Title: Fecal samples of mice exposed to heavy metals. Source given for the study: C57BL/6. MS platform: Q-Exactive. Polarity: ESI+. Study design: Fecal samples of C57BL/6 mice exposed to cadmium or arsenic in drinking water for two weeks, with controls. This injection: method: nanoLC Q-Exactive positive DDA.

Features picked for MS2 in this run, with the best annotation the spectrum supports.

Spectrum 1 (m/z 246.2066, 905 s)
{"mass_to_charge": [57.034, 69.071, 81.071, 83.086, 85.066, 95.086, 109.102, 111.117, 123.117, 165.164, 183.175, 229.179], "rel_int": [8, 5, 8, 4, 7, 23, 31, 5, 10, 52, 100, 5], "assignment": ["C3H5O+", "C5H9+", "C6H9+", "C6H11+", "C5H9O+", "C7H11+", "C8H13+", "C8H15+", "C9H15+", "C12H21+ loss of CH7NO3", "C12H23O+ loss of CH5NO2", ""]}
Best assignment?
The ion is C13H28NO3+. Confidence 1.00.

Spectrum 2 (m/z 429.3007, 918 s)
{"mass_to_charge": [81.071, 93.071, 95.086, 105.070, 107.086, 109.102, 119.086, 121.102, 133.102, 135.117, 145.102, 147.117, 157.102, 159.117, 161.133, 171.117, 173.133, 185.133, 187.149, 199.149, 201.165, 213.164, 253.195, 271.206, 303.197, 383.296, 411.290, 429.302], "rel_int": [31, 32, 56, 29, 92, 40, 31, 49, 47, 30, 73, 71, 32, 69, 38, 31, 43, 33, 46, 50, 29, 52, 74, 34, 28, 56, 100, 34], "assignment": ["", "C7H9+", "C7H11+", "C8H9+", "C8H11+", "C8H13+", "C9H11+", "C9H13+", "C10H13+", "C10H15+", "C11H13+", "C11H15+", "C12H13+", "C12H15+", "C12H17+", "C13H15+", "C13H17+", "C14H17+", "C14H19+", "C15H19+", "C15H21+", "C16H21+", "C19H25+", "", "C19H27O3+", "", "C27H39O3+ loss of H2O", "C27H41O4+ (precursor)"]}
Annotation?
Level 3: related to the [M+H-2H2O]+ ion of a known compound, CC(CCCC(CO)C(=O)O)C1CCC2C3C(O)CC4CC(O)CCC4(C)C3CC(O)C12C, with -H2 (-2.0157 Da). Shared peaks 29, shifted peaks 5. Ion formula C27H41O4+. The link is tentative.

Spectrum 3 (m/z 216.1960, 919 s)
{"mass_to_charge": [57.034, 69.071, 75.045, 81.071, 85.066, 109.102, 111.045, 123.117, 155.071, 157.101, 163.148, 171.117, 173.081, 181.159, 189.128, 199.112, 199.170], "rel_int": [100, 5, 11, 5, 5, 10, 22, 23, 10, 8, 9, 7, 15, 67, 7, 4, 27], "assignment": ["C3H5O+", "C5H9+", "C3H7O2+", "C6H9+", "C5H9O+", "C8H13+", "", "C9H15+ loss of C3H11NO2", "", "", "C12H19+ loss of 2 H2O + NH3", "", "", "C12H21O+ loss of H2O + NH3", "", "", "C12H23O2+ loss of NH3"]}
Identity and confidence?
Ion C12H26NO2+, likely [M+NH4]+ of C12H22O2; structure open. Confidence 0.99.

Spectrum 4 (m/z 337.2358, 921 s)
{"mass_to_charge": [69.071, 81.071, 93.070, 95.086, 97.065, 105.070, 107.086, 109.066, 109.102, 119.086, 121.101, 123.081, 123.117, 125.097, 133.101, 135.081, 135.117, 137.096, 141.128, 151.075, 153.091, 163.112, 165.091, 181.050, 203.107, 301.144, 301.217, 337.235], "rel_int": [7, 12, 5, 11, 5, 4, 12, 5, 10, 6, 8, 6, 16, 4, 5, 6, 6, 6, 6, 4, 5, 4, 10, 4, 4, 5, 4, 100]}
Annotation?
No annotation.

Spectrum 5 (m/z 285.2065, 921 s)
{"mass_to_charge": [57.071, 69.071, 71.086, 81.071, 83.086, 95.086, 97.102, 107.050, 107.086, 109.102, 111.117, 113.060, 121.101, 123.081, 123.117, 135.117, 137.096, 147.117, 149.133, 151.112, 155.107, 163.148, 165.128, 191.144, 203.180, 221.191, 249.186, 267.196], "rel_int": [20, 85, 27, 38, 35, 57, 63, 28, 27, 54, 67, 20, 34, 22, 35, 24, 30, 25, 25, 32, 50, 25, 19, 22, 83, 100, 42, 41], "assignment": ["C4H9+", "C5H9+", "C5H11+", "C6H9+", "C6H11+", "C7H11+", "C7H13+", "", "C8H11+", "C8H13+", "C8H15+", "", "C9H13+", "", "C9H15+", "C10H15+", "C9H13O+", "C11H15+", "C11H17+", "C10H15O+", "C9H15O2+", "C12H19+", "C11H17O+", "", "C15H23+ loss of CH6O4", "C15H25O+ loss of CH2O2 + H2O", "C16H25O2+ loss of 2 H2O", "C16H27O3+ loss of H2O"]}
Annotation?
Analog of Dodecanedioic acid (O=C(O)CCCCCCCCCCC(=O)O); mass difference +54.0470, +C4H6. (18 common, 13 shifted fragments) Formula C16H28O4, [M+H]+. The link is tentative.

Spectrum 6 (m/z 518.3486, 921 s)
{"mass_to_charge": [95.086, 109.102, 135.117, 149.096, 159.117, 161.133, 173.133, 175.149, 185.133, 187.149, 199.149, 201.164, 217.159, 219.139, 221.154, 231.139, 233.154, 245.154, 247.170, 353.248, 371.259, 399.254, 419.295, 437.306, 447.290, 455.317, 465.301, 483.312], "rel_int": [12, 23, 20, 91, 18, 13, 21, 46, 23, 25, 29, 15, 32, 12, 26, 13, 37, 20, 14, 13, 17, 18, 43, 63, 13, 100, 22, 57], "assignment": ["C7H11+", "C8H13+", "C10H15+", "C10H13O+", "C12H15+", "C12H17+", "C13H17+", "C13H19+", "C14H17+", "C14H19+", "C15H19+", "C15H21+", "C15H21O+", "C14H19O2+", "C14H21O2+", "C15H19O2+", "C15H21O2+", "C16H21O2+", "C16H23O2+", "C24H33O2+", "C24H35O3+", "C25H35O4+", "C29H39O2+ loss of CH9NO4", "C29H41O3+ loss of CH7NO3", "C30H39O3+ loss of H9NO3", "C29H43O4+ loss of CH5NO2", "C30H41O4+ loss of 2 H2O + NH3", "C30H43O5+ loss of H2O + NH3"]}
Which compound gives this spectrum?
The ion is C30H48NO6+. Confidence 0.99.

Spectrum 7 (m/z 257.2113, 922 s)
{"mass_to_charge": [55.055, 57.071, 67.055, 69.071, 81.071, 83.086, 93.070, 95.086, 97.102, 107.086, 109.102, 111.081, 111.117, 119.086, 121.102, 123.044, 123.117, 125.096, 127.112, 139.112, 147.117, 161.133, 163.148, 175.148, 179.180, 203.180, 221.190, 223.206], "rel_int": [14, 14, 14, 43, 49, 45, 13, 53, 36, 16, 100, 13, 19, 14, 26, 14, 71, 16, 47, 15, 24, 17, 13, 13, 22, 44, 25, 48], "assignment": ["C4H7+", "C4H9+", "C5H7+", "C5H9+", "C6H9+", "C6H11+", "C7H9+", "C7H11+", "C7H13+", "C8H11+", "C8H13+", "C7H11O+", "C8H15+", "C9H11+", "C9H13+", "", "C9H15+", "C8H13O+", "C8H15O+", "C9H15O+", "", "C12H17+ loss of C3H12O3", "C12H19+ loss of C3H10O3", "C13H19+ loss of C2H10O3", "C13H23+ loss of C2H6O3", "C15H23+ loss of 3 H2O", "C15H25O+ loss of 2 H2O", ""]}
What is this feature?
Ion C15H29O3+, likely [M+H]+ of C15H28O3; structure open. Confidence 0.90.

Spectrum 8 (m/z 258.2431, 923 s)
{"mass_to_charge": [81.071, 95.086, 109.102, 121.102, 123.117, 223.170, 223.206], "rel_int": [7, 8, 14, 5, 11, 4, 100], "assignment": ["C6H9+", "C7H11+", "C8H13+", "C9H13+", "C9H15+", "", "C15H27O+ loss of H2O + NH3"]}
Annotation?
Ion C15H32NO2+, likely [M+NH4]+ of C15H28O2; structure open. Confidence 0.98.

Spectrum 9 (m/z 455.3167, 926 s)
{"mass_to_charge": [81.071, 93.071, 95.086, 105.071, 107.086, 109.102, 119.086, 121.102, 123.081, 133.102, 135.117, 145.101, 147.117, 149.133, 159.117, 161.133, 163.149, 171.117, 173.133, 175.149, 185.133, 187.149, 191.144, 199.148, 201.164, 203.143, 217.159, 437.305], "rel_int": [51, 36, 91, 35, 75, 57, 56, 57, 64, 48, 43, 59, 60, 42, 64, 58, 47, 55, 86, 100, 59, 67, 68, 49, 56, 40, 43, 46], "assignment": ["C6H9+", "C7H9+", "C7H11+", "C8H9+", "C8H11+", "C8H13+", "C9H11+", "C9H13+", "", "C10H13+", "C10H15+", "C11H13+", "C11H15+", "C11H17+", "C12H15+", "C12H17+", "C12H19+", "C13H15+", "C13H17+", "C13H19+", "C14H17+", "C14H19+", "", "", "C15H21+", "C14H19O+", "C15H21O+", ""]}
What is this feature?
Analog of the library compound (C=C(C)C1CCC2(C(=O)O)CCC3(C)C(CCC4C5(C)CCC(=O)C(C)(C)C5C(O)CC43C)C12); mass difference -16.0313, -CH4. (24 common, 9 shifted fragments) So [M+H]+ of C29H42O4. The formula is firmer than the structure.

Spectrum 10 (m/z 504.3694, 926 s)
{"mass_to_charge": [95.086, 107.086, 109.102, 121.102, 133.102, 135.117, 145.102, 149.096, 149.133, 159.117, 161.133, 173.133, 175.149, 185.133, 187.149, 189.164, 199.149, 201.165, 207.175, 217.159, 233.154, 245.154, 405.316, 423.327, 433.312, 441.338, 451.323, 487.342], "rel_int": [50, 34, 87, 38, 40, 49, 34, 56, 60, 49, 59, 36, 52, 45, 60, 74, 47, 51, 98, 58, 65, 44, 38, 46, 35, 100, 54, 33], "assignment": ["C7H11+", "C8H11+", "C8H13+", "C9H13+", "C10H13+", "C10H15+", "C11H13+", "C10H13O+", "C11H17+", "C12H15+", "C12H17+", "C13H17+", "C13H19+", "C14H17+", "C14H19+", "C14H21+", "C15H19+", "C15H21+", "C14H23O+", "C15H21O+", "C15H21O2+", "C16H21O2+", "C29H41O+ loss of CH9NO4", "C29H43O2+ loss of CH7NO3", "C30H41O2+ loss of H9NO3", "C29H45O3+ loss of CH5NO2", "C30H43O3+ loss of 2 H2O + NH3", "C30H47O5+ loss of NH3"]}
What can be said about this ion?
The ion is C30H50NO5+. Confidence 0.99.

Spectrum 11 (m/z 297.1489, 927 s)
{"mass_to_charge": [67.055, 69.071, 81.071, 83.086, 85.066, 93.071, 95.050, 95.086, 97.065, 97.102, 99.081, 107.086, 109.102, 121.102, 123.081, 123.117, 135.117, 137.133, 147.117, 161.133, 195.138, 211.076, 237.092, 261.187, 261.220, 279.138, 279.232, 297.150], "rel_int": [32, 25, 94, 27, 25, 31, 32, 100, 23, 21, 91, 31, 77, 44, 29, 35, 40, 22, 27, 23, 25, 26, 94, 26, 24, 66, 79, 97], "assignment": ["C5H7+", "C5H9+", "C6H9+", "C6H11+", "C5H9O+", "C7H9+", "C6H7O+", "C7H11+", "C6H9O+", "C7H13+", "C6H11O+", "C8H11+", "C8H13+", "C9H13+", "C8H11O+", "C9H15+", "C10H15+", "", "C11H15+", "C12H17+", "", "C14H11O2+ loss of C5H10O", "C16H13O2+ loss of C3H8O", "", "", "C19H19O2+ loss of H2O", "", "C19H21O3+ (precursor)"]}
What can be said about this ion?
The ion is C19H21O3+. Confidence 0.99.

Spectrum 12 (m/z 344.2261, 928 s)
{"mass_to_charge": [69.071, 75.027, 81.071, 83.086, 89.060, 92.054, 93.070, 95.086, 97.102, 107.086, 109.102, 111.081, 111.118, 119.086, 121.102, 123.117, 125.097, 133.087, 133.102, 135.117, 147.117, 149.133, 151.112, 179.180, 189.164, 207.175, 250.217, 298.221], "rel_int": [4, 100, 26, 9, 8, 33, 5, 26, 7, 9, 32, 7, 4, 7, 9, 8, 5, 6, 8, 5, 9, 8, 5, 6, 48, 74, 6, 30], "assignment": ["C5H9+", "C3H7S+", "C6H9+", "C6H11+", "", "C3H10NS+", "C7H9+", "C7H11+", "C7H13+", "C8H11+", "C8H13+", "C7H11O+", "C8H15+", "C9H11+", "C9H13+", "C9H15+", "C8H13O+", "", "C10H13+", "C10H15+", "C11H15+", "C11H17+", "C10H15O+", "C13H23+", "C14H21+", "C14H23O+", "C16H28NO+ loss of C2H6O2S", "C17H32NOS+ loss of CH2O2"]}
Best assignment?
Ion C18H34NO3S+, likely [M+H]+ of C18H33NO3S; structure open. Confidence 0.93.

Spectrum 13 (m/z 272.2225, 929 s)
{"mass_to_charge": [69.071, 83.086, 85.065, 95.086, 97.065, 107.086, 109.102, 113.060, 113.097, 121.102, 123.117, 135.117, 137.096, 151.112, 161.133, 163.148, 175.149, 177.128, 177.164, 179.143, 181.086, 191.180, 195.138, 199.097, 201.164, 219.175, 237.185, 255.196], "rel_int": [7, 6, 7, 15, 5, 15, 35, 17, 5, 12, 7, 9, 6, 6, 8, 7, 8, 8, 18, 11, 6, 58, 6, 16, 8, 37, 100, 8], "assignment": ["", "", "", "C7H11+", "", "C8H11+", "C8H13+", "C6H9O2+", "C7H13O+", "C9H13+", "C9H15+", "C10H15+", "C9H13O+", "", "C12H17+", "C12H19+", "C13H19+ loss of C2H11NO3", "C12H17O+ loss of C3H13NO2", "C13H21+ loss of C2H9NO3", "", "", "C14H23+ loss of CH7NO3", "C12H19O2+ loss of C3H11NO", "", "C15H21+ loss of H9NO3", "C15H23O+ loss of 2 H2O + NH3", "C15H25O2+ loss of H2O + NH3", ""]}
Annotation?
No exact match. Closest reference: a known compound, C=CC(C)(O)CCC=C(C)C1CC=C(C)C(=O)O1 ([M+NH4]+ 268.1907), shifted by +4.0313 (+H4). 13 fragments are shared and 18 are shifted. Ion C15H30NO3+, neutral C15H26O3. The scaffold is a hypothesis.

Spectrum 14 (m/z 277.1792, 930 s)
{"mass_to_charge": [67.055, 79.055, 81.071, 93.070, 95.086, 107.086, 109.065, 109.102, 111.081, 119.086, 121.102, 123.117, 131.086, 133.102, 135.117, 145.101, 147.117, 149.096, 151.076, 151.112, 161.096, 163.112, 167.107, 231.138, 241.159, 259.136, 259.171, 277.180], "rel_int": [5, 5, 9, 11, 7, 20, 4, 9, 4, 6, 15, 5, 6, 5, 8, 4, 4, 22, 8, 13, 8, 9, 12, 9, 8, 5, 15, 100], "assignment": ["C5H7+", "C6H7+", "C6H9+", "C7H9+", "C7H11+", "C8H11+", "C7H9O+", "C8H13+", "C7H11O+", "C9H11+", "C9H13+", "C9H15+", "C10H11+", "C10H13+", "C10H15+", "C11H13+", "C11H15+", "C10H13O+", "C9H11O2+", "C10H15O+", "C11H13O+", "C11H15O+", "C10H15O2+", "C15H19O2+ loss of C2H6O", "C17H21O+ loss of 2 H2O", "", "C17H23O2+ loss of H2O", "C17H25O3+ (precursor)"]}
What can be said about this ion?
The ion is C17H25O3+. Confidence 0.99.

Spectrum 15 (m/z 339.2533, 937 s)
{"mass_to_charge": [69.034, 69.071, 81.071, 83.086, 95.086, 97.102, 107.086, 109.102, 111.081, 111.117, 115.039, 119.086, 121.102, 123.117, 125.060, 125.097, 135.117, 137.133, 139.112, 149.096, 153.091, 167.107, 175.149, 177.091, 191.180, 195.102, 209.191, 303.232], "rel_int": [16, 41, 66, 18, 61, 19, 40, 62, 48, 20, 27, 18, 73, 62, 75, 25, 32, 21, 47, 24, 17, 100, 18, 35, 20, 39, 20, 17], "assignment": ["C4H5O+", "C5H9+", "C6H9+", "C6H11+", "C7H11+", "C7H13+", "C8H11+", "C8H13+", "C7H11O+", "C8H15+", "C5H7O3+", "C9H11+", "C9H13+", "C9H15+", "C7H9O2+", "C8H13O+", "C10H15+", "C10H17+", "C9H15O+", "C10H13O+", "C9H13O2+", "C10H15O2+", "C13H19+", "C11H13O2+", "C14H23+", "C11H15O3+", "C14H25O+", ""]}
Which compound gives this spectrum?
Ion C20H35O4+, likely [M+H]+ of C20H34O4; structure open. Confidence 0.81.

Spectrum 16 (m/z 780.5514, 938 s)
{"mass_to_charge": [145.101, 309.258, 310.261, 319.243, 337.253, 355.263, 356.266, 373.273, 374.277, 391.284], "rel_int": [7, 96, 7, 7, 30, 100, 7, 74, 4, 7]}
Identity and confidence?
Unassigned.

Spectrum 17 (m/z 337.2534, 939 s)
{"mass_to_charge": [69.071, 81.071, 93.070, 95.086, 105.070, 107.086, 109.102, 119.086, 121.102, 123.117, 125.060, 125.096, 133.101, 135.081, 135.117, 137.096, 145.102, 147.117, 153.091, 159.117, 163.076, 175.148, 189.164, 199.148, 227.143, 309.257, 319.240, 337.256], "rel_int": [27, 36, 13, 29, 12, 33, 33, 15, 18, 100, 13, 17, 13, 33, 17, 22, 15, 16, 26, 12, 15, 13, 14, 12, 15, 12, 18, 62], "assignment": ["C5H9+", "C6H9+", "C7H9+", "C7H11+", "C8H9+", "C8H11+", "C8H13+", "C9H11+", "C9H13+", "C9H15+", "", "C8H13O+", "C10H13+", "C9H11O+", "C10H15+", "C9H13O+", "C11H13+", "C11H15+", "", "C12H15+", "", "C13H19+", "C14H21+", "C15H19+", "C16H19O+", "C23H33+ loss of CO", "", "C24H33O+ (precursor)"]}
Best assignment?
The ion is C24H33O+. Confidence 0.99.

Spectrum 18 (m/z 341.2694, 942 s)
{"mass_to_charge": [69.071, 81.071, 83.086, 93.071, 95.086, 97.102, 107.086, 109.102, 119.086, 121.102, 123.081, 123.117, 133.102, 135.117, 137.133, 147.117, 149.097, 149.133, 161.097, 161.133, 163.112, 163.149, 167.107, 177.164, 179.107, 181.123, 287.238, 305.247], "rel_int": [64, 100, 40, 34, 97, 26, 52, 86, 25, 63, 18, 74, 31, 36, 59, 29, 21, 34, 61, 19, 20, 19, 19, 24, 41, 30, 26, 40], "assignment": ["C5H9+", "C6H9+", "C6H11+", "C7H9+", "C7H11+", "C7H13+", "C8H11+", "C8H13+", "C9H11+", "C9H13+", "", "C9H15+", "C10H13+", "C10H15+", "C10H17+", "C11H15+", "C10H13O+", "C11H17+", "", "", "C11H15O+", "", "C10H15O2+", "", "C11H15O2+", "C11H17O2+", "", ""]}
Which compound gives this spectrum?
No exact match. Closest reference: FA 20:3 ([M+H]+ 307.2632), shifted by +34.0055 (+H2O2). (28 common, 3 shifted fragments) So [M+H]+ of C20H36O4. Treat the relationship as a lead only.

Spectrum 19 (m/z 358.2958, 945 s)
{"mass_to_charge": [69.071, 81.071, 83.086, 93.070, 95.086, 97.102, 107.086, 109.102, 121.102, 123.117, 135.117, 137.096, 137.133, 149.133, 155.107, 165.091, 167.143, 175.149, 177.164, 179.107, 193.123, 209.191, 211.133, 269.227, 287.237, 293.212, 305.248, 323.259], "rel_int": [9, 16, 12, 8, 22, 9, 11, 16, 14, 10, 9, 14, 7, 22, 7, 22, 9, 8, 8, 8, 18, 9, 8, 11, 16, 29, 57, 100], "assignment": ["C5H9+", "C6H9+", "C6H11+", "C7H9+", "C7H11+", "C7H13+", "C8H11+", "C8H13+", "C9H13+", "C9H15+", "C10H15+", "C9H13O+", "C10H17+", "C11H17+", "C9H15O2+", "C10H13O2+", "C11H19O+", "C13H19+", "C13H21+", "C11H15O2+", "C12H17O2+", "C14H25O+", "", "C20H29+ loss of H11NO4", "C20H31O+ loss of H9NO3", "", "C20H33O2+ loss of 2 H2O + NH3", "C20H35O3+ loss of H2O + NH3"]}
What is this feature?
The ion is C20H40NO4+. Confidence 0.93.

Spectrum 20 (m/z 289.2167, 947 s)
{"mass_to_charge": [69.071, 81.071, 95.086, 97.102, 107.086, 109.102, 119.086, 121.102, 123.117, 133.101, 135.117, 147.117, 159.117, 161.133, 173.133, 175.112, 187.148, 189.128, 193.123, 205.123, 207.138, 215.180, 243.211, 244.214, 253.195, 271.206, 289.217], "rel_int": [6, 11, 14, 8, 6, 12, 5, 6, 12, 8, 8, 14, 5, 17, 11, 6, 8, 5, 7, 4, 5, 4, 100, 4, 14, 31, 9], "assignment": ["C5H9+", "C6H9+", "C7H11+", "C7H13+", "C8H11+", "C8H13+", "C9H11+", "C9H13+", "C9H15+", "C10H13+", "C10H15+", "C11H15+", "C12H15+", "C12H17+", "C13H17+", "C12H15O+", "C14H19+", "C13H17O+", "C12H17O2+ loss of C7H12", "C13H17O2+ loss of C6H12", "C13H19O2+ loss of C6H10", "C16H23+ loss of C3H6O2", "C18H27+ loss of CH2O2", "", "C19H25+ loss of 2 H2O", "C19H27O+ loss of H2O", "C19H29O2+ (precursor)"]}
What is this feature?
The ion is C19H29O2+. Confidence 1.00.

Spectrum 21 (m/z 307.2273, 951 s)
{"mass_to_charge": [71.050, 81.071, 93.070, 95.086, 107.086, 109.102, 119.086, 121.101, 127.112, 131.086, 133.101, 135.117, 145.102, 147.117, 151.076, 159.117, 163.112, 173.133, 175.149, 185.133, 191.107, 191.144, 201.164, 203.143, 221.154, 229.158, 271.172, 289.217], "rel_int": [28, 41, 38, 48, 43, 64, 44, 41, 40, 28, 82, 40, 36, 83, 100, 51, 42, 36, 40, 46, 39, 38, 35, 64, 100, 38, 33, 84], "assignment": ["C4H7O+", "C6H9+", "C7H9+", "C7H11+", "C8H11+", "C8H13+", "C9H11+", "C9H13+", "C8H15O+", "C10H11+", "C10H13+", "C10H15+", "C11H13+", "C11H15+", "C9H11O2+", "C12H15+", "C11H15O+", "C13H17+", "C13H19+", "", "C12H15O2+", "C13H19O+", "C15H21+", "C14H19O+", "C14H21O2+ loss of C5H10O", "", "", "C19H29O2+ loss of H2O"]}
Which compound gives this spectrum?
The ion is C19H31O3+. Confidence 1.00.

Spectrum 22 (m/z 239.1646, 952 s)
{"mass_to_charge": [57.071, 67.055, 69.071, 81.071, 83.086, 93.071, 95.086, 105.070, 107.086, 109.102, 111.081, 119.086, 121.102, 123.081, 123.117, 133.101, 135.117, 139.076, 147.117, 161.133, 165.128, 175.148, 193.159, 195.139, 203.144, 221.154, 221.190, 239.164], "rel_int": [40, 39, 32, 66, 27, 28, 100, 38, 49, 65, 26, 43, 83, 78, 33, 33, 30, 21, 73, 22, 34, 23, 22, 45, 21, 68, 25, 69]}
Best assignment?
No confident match or formula.
